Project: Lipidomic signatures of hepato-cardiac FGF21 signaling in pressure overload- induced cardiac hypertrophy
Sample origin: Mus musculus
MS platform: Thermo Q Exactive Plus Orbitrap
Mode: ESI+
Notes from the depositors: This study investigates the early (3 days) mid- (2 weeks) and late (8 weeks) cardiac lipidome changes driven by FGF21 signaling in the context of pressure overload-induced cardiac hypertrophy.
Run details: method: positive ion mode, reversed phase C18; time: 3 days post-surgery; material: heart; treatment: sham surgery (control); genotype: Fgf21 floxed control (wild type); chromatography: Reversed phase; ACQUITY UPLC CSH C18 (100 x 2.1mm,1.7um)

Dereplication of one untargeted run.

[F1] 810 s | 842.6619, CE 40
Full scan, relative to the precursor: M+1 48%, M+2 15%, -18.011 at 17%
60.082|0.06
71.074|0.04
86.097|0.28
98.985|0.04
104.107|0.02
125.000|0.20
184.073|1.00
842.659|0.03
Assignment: [M+H]+ of PC 40:2, C48H92NO8P (rule-based lipid annotation).
Fragment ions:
  m/z 60.082 C3H10N+
  m/z 86.097 C5H12N+
  m/z 125.000 C2H6O4P+
  m/z 184.073 C5H15NO4P+
  m/z 842.659 C48H93NO8P+ (precursor)

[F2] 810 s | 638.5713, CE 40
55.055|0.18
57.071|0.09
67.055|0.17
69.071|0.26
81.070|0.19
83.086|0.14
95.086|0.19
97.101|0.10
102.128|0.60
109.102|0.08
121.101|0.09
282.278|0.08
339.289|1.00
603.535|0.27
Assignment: Composition C39H76NO5+; not identified further. Likely class: Glycerolipids.
Fragment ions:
  m/z 55.055 C4H7+
  m/z 57.071 C4H9+
  m/z 67.055 C5H7+
  m/z 69.071 C5H9+
  m/z 81.070 C6H9+
  m/z 83.086 C6H11+
  m/z 95.086 C7H11+
  m/z 97.101 C7H13+
  m/z 109.102 C8H13+
  m/z 121.101 C9H13+
  m/z 339.289 C21H39O3+
  m/z 603.535 C39H71O4+

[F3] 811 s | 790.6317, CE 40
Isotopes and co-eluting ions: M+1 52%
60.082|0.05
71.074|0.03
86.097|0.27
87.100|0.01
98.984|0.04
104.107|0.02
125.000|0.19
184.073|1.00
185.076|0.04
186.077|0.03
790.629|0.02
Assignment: Lipid: PC 36:0 (C44H88NO8P, [M+H]+). Sum composition; the individual chains are not resolved.
Fragment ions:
  m/z 60.082 C3H10N+
  m/z 86.097 C5H12N+
  m/z 125.000 C2H6O4P+
  m/z 184.073 C5H15NO4P+
  m/z 790.629 C44H89NO8P+ (precursor)

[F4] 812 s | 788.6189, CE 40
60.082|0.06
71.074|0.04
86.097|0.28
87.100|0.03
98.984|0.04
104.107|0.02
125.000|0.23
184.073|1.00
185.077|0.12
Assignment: Lipid PC 36:1 (C44H86NO8P, [M+H]+); chains and positions are not fixed.
Fragment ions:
  m/z 60.082 C3H10N+
  m/z 86.097 C5H12N+
  m/z 98.984 H4O4P+
  m/z 125.000 C2H6O4P+
  m/z 184.073 C5H15NO4P+

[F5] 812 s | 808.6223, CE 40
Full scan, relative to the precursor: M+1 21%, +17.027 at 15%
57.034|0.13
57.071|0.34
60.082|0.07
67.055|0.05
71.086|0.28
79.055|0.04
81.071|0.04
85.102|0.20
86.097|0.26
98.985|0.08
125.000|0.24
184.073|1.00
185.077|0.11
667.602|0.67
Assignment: The ion is best explained as C47H87NO7P+.
Fragment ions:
  m/z 57.034 C3H5O+
  m/z 57.071 C4H9+
  m/z 60.082 C3H10N+
  m/z 67.055 C5H7+
  m/z 71.086 C5H11+
  m/z 79.055 C6H7+
  m/z 81.071 C6H9+
  m/z 85.102 C6H13+
  m/z 86.097 C5H12N+
  m/z 98.985 H4O4P+
  m/z 125.000 C2H6O4P+
  m/z 184.073 C5H15NO4P+
  m/z 667.602 C45H79O3+

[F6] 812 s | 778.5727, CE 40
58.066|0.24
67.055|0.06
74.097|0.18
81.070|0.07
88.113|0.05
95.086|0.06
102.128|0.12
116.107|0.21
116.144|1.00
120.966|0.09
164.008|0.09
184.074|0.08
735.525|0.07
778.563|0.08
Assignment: Lipid PE O-38:3 (C43H82NO7P, [M+Na]+); chains and positions are not fixed. This ion alone may not settle the call.
Fragment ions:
  m/z 58.066 C3H8N+
  m/z 67.055 C5H7+
  m/z 74.097 C4H12N+
  m/z 81.070 C6H9+
  m/z 88.113 C5H14N+
  m/z 95.086 C7H11+
  m/z 102.128 C6H16N+
  m/z 116.107 C6H14NO+
  m/z 116.144 C7H18N+
  m/z 164.008 C2H8NNaO4P+

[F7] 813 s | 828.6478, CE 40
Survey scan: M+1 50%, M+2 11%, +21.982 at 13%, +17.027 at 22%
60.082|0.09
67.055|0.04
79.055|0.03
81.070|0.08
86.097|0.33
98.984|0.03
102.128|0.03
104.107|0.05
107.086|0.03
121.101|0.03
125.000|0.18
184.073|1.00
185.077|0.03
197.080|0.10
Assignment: Composition C47H91NO8P+; not identified further. Likely class: Glycerophospholipids.
Fragment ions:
  m/z 60.082 C3H10N+
  m/z 67.055 C5H7+
  m/z 81.070 C6H9+
  m/z 86.097 C5H12N+
  m/z 104.107 C5H14NO+
  m/z 125.000 C2H6O4P+
  m/z 184.073 C5H15NO4P+
  m/z 197.080 C10H13O4+

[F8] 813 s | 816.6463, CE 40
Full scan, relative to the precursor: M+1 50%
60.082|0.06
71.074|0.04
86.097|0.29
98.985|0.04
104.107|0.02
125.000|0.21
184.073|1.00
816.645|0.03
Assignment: Lipid: PC 38:1 (C46H90NO8P, [M+H]+).
Fragment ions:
  m/z 60.082 C3H10N+
  m/z 86.097 C5H12N+
  m/z 98.985 H4O4P+
  m/z 125.000 C2H6O4P+
  m/z 184.073 C5H15NO4P+
  m/z 816.645 C46H91NO8P+ (precursor)

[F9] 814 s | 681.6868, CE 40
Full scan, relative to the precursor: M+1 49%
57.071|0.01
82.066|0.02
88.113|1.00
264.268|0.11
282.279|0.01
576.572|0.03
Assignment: Level 4: C43H88N2O3 | [M+H]+.
Fragment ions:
  m/z 88.113 C5H14N+
  m/z 264.268 C18H34N+

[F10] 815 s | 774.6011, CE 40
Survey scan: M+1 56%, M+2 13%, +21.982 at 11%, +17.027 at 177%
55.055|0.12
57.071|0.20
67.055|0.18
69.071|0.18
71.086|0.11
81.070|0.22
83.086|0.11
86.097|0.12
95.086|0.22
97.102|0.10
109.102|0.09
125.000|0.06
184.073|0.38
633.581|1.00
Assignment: Composition C43H85NO8P+; not identified further. Likely class: Glycerophospholipids.
Fragment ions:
  m/z 55.055 C4H7+
  m/z 57.071 C4H9+
  m/z 67.055 C5H7+
  m/z 69.071 C5H9+
  m/z 71.086 C5H11+
  m/z 81.070 C6H9+
  m/z 83.086 C6H11+
  m/z 86.097 C5H12N+
  m/z 95.086 C7H11+
  m/z 97.102 C7H13+
  m/z 109.102 C8H13+
  m/z 125.000 C2H6O4P+
  m/z 184.073 C5H15NO4P+
  m/z 633.581 C41H77O4+

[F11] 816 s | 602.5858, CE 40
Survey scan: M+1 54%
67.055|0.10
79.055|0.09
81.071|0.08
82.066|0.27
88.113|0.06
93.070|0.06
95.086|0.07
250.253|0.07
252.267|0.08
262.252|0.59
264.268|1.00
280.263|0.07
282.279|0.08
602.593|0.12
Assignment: Composition C40H76NO2+; not identified further.
Fragment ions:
  m/z 67.055 C5H7+
  m/z 79.055 C6H7+
  m/z 81.071 C6H9+
  m/z 82.066 C5H8N+
  m/z 88.113 C5H14N+
  m/z 93.070 C7H9+
  m/z 95.086 C7H11+
  m/z 250.253 C17H32N+
  m/z 262.252 C18H32N+
  m/z 264.268 C18H34N+
  m/z 282.279 C18H36NO+
  m/z 602.593 C40H76NO2+ (precursor)

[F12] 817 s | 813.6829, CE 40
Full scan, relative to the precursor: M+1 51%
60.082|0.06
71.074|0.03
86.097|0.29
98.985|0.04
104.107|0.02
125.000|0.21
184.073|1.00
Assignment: [M+H]+ of SM 42:2;O2, C47H93N2O6P (rule-based lipid annotation).
Fragment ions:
  m/z 60.082 C3H10N+
  m/z 86.097 C5H12N+
  m/z 125.000 C2H6O4P+
  m/z 184.073 C5H15NO4P+

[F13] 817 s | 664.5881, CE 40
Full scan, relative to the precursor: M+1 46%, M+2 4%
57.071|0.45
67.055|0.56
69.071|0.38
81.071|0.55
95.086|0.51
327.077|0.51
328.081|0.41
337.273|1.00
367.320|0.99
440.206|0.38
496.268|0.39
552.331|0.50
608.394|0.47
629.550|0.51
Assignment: diacylglycerol; DG 18:2_20:1; C41H74O5; [M+NH4]+.
Fragment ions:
  m/z 57.071 C4H9+
  m/z 67.055 C5H7+
  m/z 69.071 C5H9+
  m/z 81.071 C6H9+
  m/z 95.086 C7H11+
  m/z 337.273 C21H37O3+
  m/z 367.320 C23H43O3+
  m/z 629.550 C41H73O4+

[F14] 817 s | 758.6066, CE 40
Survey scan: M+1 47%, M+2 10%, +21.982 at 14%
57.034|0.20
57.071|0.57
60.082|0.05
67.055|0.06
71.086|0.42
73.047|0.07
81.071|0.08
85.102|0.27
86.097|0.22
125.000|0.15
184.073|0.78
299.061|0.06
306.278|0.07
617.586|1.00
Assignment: Formula only (level 4): ion C43H85NO7P+; adduct uncertain.
Fragment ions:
  m/z 57.034 C3H5O+
  m/z 57.071 C4H9+
  m/z 60.082 C3H10N+
  m/z 67.055 C5H7+
  m/z 71.086 C5H11+
  m/z 81.071 C6H9+
  m/z 85.102 C6H13+
  m/z 86.097 C5H12N+
  m/z 125.000 C2H6O4P+
  m/z 184.073 C5H15NO4P+
  m/z 617.586 C41H77O3+

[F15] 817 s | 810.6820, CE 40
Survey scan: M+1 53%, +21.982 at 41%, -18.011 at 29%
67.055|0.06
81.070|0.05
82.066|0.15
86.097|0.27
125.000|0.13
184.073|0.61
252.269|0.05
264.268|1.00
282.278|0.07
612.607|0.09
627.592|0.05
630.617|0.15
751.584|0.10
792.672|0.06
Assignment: hexosylceramide; HexCer 18:1;O2/24:1; C48H91NO8; [M+H]+.
Fragment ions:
  m/z 67.055 C5H7+
  m/z 81.070 C6H9+
  m/z 82.066 C5H8N+
  m/z 252.269 C17H34N+
  m/z 264.268 C18H34N+
  m/z 627.592 C39H79O5+
  m/z 630.617 C42H80NO2+
  m/z 792.672 C48H90NO7+

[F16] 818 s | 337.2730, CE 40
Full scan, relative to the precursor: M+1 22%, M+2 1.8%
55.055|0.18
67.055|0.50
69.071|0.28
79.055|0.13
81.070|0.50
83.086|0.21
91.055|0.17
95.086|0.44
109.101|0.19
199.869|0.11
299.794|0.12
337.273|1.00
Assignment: Composition C21H37O3+; not identified further.
Fragment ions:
  m/z 55.055 C4H7+
  m/z 67.055 C5H7+
  m/z 69.071 C5H9+
  m/z 79.055 C6H7+
  m/z 81.070 C6H9+
  m/z 83.086 C6H11+
  m/z 91.055 C7H7+
  m/z 95.086 C7H11+
  m/z 109.101 C8H13+
  m/z 337.273 C21H37O3+ (precursor)

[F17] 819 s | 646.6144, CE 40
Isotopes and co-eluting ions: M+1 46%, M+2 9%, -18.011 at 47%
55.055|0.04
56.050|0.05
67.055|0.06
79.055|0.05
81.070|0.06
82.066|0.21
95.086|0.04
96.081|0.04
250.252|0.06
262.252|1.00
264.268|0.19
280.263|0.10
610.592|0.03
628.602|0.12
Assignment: Likely formula C42H79NO3 ([M+H]+, ion C42H80NO3+). Likely class: Sphingolipids.
Fragment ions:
  m/z 56.050 C3H6N+
  m/z 67.055 C5H7+
  m/z 79.055 C6H7+
  m/z 81.070 C6H9+
  m/z 82.066 C5H8N+
  m/z 95.086 C7H11+
  m/z 96.081 C6H10N+
  m/z 250.252 C17H32N+
  m/z 262.252 C18H32N+
  m/z 628.602 C42H78NO2+

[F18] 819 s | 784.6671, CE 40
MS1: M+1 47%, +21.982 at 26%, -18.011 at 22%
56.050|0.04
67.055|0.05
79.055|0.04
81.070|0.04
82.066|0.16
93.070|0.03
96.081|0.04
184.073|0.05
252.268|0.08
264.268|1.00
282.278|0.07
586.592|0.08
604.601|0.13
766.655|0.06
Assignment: Head-group and chain ions give hexosylceramide: HexCer 18:1;O2/22:0, C46H89NO8, [M+H]+. Double-bond positions are not determined.
Fragment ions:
  m/z 56.050 C3H6N+
  m/z 67.055 C5H7+
  m/z 82.066 C5H8N+
  m/z 96.081 C6H10N+
  m/z 252.268 C17H34N+
  m/z 264.268 C18H34N+
  m/z 586.592 C40H76NO+
  m/z 604.601 C40H78NO2+
  m/z 766.655 C46H88NO7+

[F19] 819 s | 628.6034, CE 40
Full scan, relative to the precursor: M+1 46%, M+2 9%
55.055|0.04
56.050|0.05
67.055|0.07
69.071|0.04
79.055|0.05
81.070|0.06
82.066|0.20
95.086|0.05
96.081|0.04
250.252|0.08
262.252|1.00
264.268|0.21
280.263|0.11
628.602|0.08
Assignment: Composition C42H78NO2+; not identified further.
Fragment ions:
  m/z 55.055 C4H7+
  m/z 56.050 C3H6N+
  m/z 67.055 C5H7+
  m/z 79.055 C6H7+
  m/z 81.070 C6H9+
  m/z 82.066 C5H8N+
  m/z 95.086 C7H11+
  m/z 96.081 C6H10N+
  m/z 250.252 C17H32N+
  m/z 262.252 C18H32N+
  m/z 628.602 C42H78NO2+ (precursor)

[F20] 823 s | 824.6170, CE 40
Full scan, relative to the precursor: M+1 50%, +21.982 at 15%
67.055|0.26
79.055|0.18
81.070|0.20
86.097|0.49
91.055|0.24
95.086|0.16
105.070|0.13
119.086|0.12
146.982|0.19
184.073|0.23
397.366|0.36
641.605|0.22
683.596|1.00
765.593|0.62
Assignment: Composition C47H87NO8P+; not identified further. Likely class: Glycerophospholipids.
Fragment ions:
  m/z 67.055 C5H7+
  m/z 79.055 C6H7+
  m/z 81.070 C6H9+
  m/z 86.097 C5H12N+
  m/z 91.055 C7H7+
  m/z 95.086 C7H11+
  m/z 105.070 C8H9+
  m/z 119.086 C9H11+
  m/z 184.073 C5H15NO4P+
  m/z 683.596 C45H79O4+

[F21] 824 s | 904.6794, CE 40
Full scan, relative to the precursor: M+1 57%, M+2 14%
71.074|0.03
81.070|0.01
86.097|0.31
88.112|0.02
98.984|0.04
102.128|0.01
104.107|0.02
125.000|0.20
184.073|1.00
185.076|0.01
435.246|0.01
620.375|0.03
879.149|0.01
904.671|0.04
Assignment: Composition C53H95NO8P+; not identified further. Likely class: Glycerophospholipids.
Fragment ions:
  m/z 86.097 C5H12N+
  m/z 98.984 H4O4P+
  m/z 125.000 C2H6O4P+
  m/z 184.073 C5H15NO4P+
  m/z 904.671 C53H95NO8P+ (precursor)

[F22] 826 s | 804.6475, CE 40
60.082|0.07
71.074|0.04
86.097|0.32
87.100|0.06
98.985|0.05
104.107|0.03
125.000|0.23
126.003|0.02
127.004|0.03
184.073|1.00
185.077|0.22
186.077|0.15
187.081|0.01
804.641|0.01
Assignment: Likely formula C45H90NO8P ([M+H]+, ion C45H91NO8P+). Likely class: Glycerophospholipids.
Fragment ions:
  m/z 60.082 C3H10N+
  m/z 86.097 C5H12N+
  m/z 98.985 H4O4P+
  m/z 125.000 C2H6O4P+
  m/z 184.073 C5H15NO4P+
  m/z 804.641 C45H91NO8P+ (precursor)

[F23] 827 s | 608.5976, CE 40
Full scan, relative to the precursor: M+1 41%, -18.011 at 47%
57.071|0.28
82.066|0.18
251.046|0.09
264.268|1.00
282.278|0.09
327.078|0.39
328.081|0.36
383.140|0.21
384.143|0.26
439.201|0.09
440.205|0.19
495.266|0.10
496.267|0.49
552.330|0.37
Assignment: Level 3: Cer 18:1;O2/21:0 | C39H77NO3 | [M+H]+.
Fragment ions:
  m/z 57.071 C4H9+
  m/z 82.066 C5H8N+
  m/z 264.268 C18H34N+

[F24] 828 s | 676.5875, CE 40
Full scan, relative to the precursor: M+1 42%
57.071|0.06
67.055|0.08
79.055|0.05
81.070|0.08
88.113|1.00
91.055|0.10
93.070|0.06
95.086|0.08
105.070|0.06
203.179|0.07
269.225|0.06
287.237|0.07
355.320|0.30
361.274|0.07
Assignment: Composition C42H78NO5+; not identified further. Likely class: Glycerolipids.
Fragment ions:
  m/z 57.071 C4H9+
  m/z 67.055 C5H7+
  m/z 79.055 C6H7+
  m/z 81.070 C6H9+
  m/z 91.055 C7H7+
  m/z 93.070 C7H9+
  m/z 95.086 C7H11+
  m/z 105.070 C8H9+
  m/z 287.237 C20H31O+
  m/z 355.320 C22H43O3+
  m/z 361.274 C23H37O3+

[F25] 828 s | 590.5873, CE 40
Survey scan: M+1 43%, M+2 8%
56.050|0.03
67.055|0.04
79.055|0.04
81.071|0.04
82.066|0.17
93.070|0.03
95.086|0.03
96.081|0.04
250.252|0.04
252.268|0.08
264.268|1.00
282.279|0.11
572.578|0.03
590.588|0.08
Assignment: Fragments are those of a ceramide. Mass fits Cer 18:1;O2/21:0, C39H77NO3, as [M+H-H2O]+.
Fragment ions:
  m/z 82.066 C5H8N+
  m/z 96.081 C6H10N+
  m/z 250.252 C17H32N+
  m/z 252.268 C17H34N+
  m/z 264.268 C18H34N+
  m/z 282.279 C18H36NO+
  m/z 590.588 C39H76NO2+ (precursor)

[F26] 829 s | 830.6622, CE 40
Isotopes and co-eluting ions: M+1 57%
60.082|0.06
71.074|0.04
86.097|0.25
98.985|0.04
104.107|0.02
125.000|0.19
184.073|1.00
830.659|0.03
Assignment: Fragments are those of a phosphatidylcholine. Mass fits PC 39:1, C47H92NO8P, as [M+H]+.
Fragment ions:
  m/z 60.082 C3H10N+
  m/z 86.097 C5H12N+
  m/z 125.000 C2H6O4P+
  m/z 184.073 C5H15NO4P+
  m/z 830.659 C47H93NO8P+ (precursor)

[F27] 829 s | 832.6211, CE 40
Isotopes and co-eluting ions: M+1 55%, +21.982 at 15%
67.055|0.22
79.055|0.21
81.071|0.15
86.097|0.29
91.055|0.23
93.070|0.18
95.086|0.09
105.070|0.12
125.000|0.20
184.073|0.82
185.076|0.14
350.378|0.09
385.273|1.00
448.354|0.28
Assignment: Composition C49H87NO7P+; not identified further. Likely class: Glycerophospholipids.
Fragment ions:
  m/z 67.055 C5H7+
  m/z 79.055 C6H7+
  m/z 81.071 C6H9+
  m/z 86.097 C5H12N+
  m/z 91.055 C7H7+
  m/z 93.070 C7H9+
  m/z 95.086 C7H11+
  m/z 105.070 C8H9+
  m/z 125.000 C2H6O4P+
  m/z 184.073 C5H15NO4P+
  m/z 350.378 C24H48N+
  m/z 448.354 C28H48O4+•

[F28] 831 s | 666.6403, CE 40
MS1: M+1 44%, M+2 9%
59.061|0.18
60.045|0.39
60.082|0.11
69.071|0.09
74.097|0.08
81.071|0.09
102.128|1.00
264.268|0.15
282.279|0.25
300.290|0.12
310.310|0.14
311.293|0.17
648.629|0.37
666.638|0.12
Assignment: Likely formula C42H83NO4 ([M+H]+, ion C42H84NO4+). Likely class: Sphingolipids.
Fragment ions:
  m/z 60.045 C2H6NO+
  m/z 60.082 C3H10N+
  m/z 69.071 C5H9+
  m/z 74.097 C4H12N+
  m/z 81.071 C6H9+
  m/z 102.128 C6H16N+
  m/z 264.268 C18H34N+
  m/z 282.279 C18H36NO+
  m/z 300.290 C18H38NO2+
  m/z 310.310 C20H40NO+
  m/z 648.629 C42H82NO3+
  m/z 666.638 C42H84NO4+ (precursor)

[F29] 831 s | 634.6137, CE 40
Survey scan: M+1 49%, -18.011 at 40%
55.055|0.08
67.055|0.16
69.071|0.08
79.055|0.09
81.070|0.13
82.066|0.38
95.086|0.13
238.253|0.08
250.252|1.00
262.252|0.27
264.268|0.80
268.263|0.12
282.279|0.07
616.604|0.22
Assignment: ceramide; Cer 41:2;O2; C41H79NO3; [M+H]+.
Fragment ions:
  m/z 55.055 C4H7+
  m/z 67.055 C5H7+
  m/z 69.071 C5H9+
  m/z 79.055 C6H7+
  m/z 81.070 C6H9+
  m/z 82.066 C5H8N+
  m/z 95.086 C7H11+
  m/z 238.253 C16H32N+
  m/z 250.252 C17H32N+
  m/z 264.268 C18H34N+
  m/z 268.263 C17H34NO+
  m/z 282.279 C18H36NO+
  m/z 616.604 C41H78NO2+

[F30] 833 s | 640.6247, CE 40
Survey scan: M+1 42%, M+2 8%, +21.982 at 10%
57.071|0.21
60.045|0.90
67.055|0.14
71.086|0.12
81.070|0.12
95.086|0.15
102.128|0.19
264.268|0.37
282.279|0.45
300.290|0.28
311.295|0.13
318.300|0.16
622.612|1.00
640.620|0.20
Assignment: Likely formula C40H81NO4 ([M+H]+, ion C40H82NO4+). Likely class: Sphingolipids.
Fragment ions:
  m/z 57.071 C4H9+
  m/z 60.045 C2H6NO+
  m/z 67.055 C5H7+
  m/z 71.086 C5H11+
  m/z 81.070 C6H9+
  m/z 95.086 C7H11+
  m/z 102.128 C6H16N+
  m/z 264.268 C18H34N+
  m/z 282.279 C18H36NO+
  m/z 300.290 C18H38NO2+
  m/z 311.295 C20H39O2+
  m/z 318.300 C18H40NO3+
  m/z 622.612 C40H80NO3+
  m/z 640.620 C40H82NO4+ (precursor)
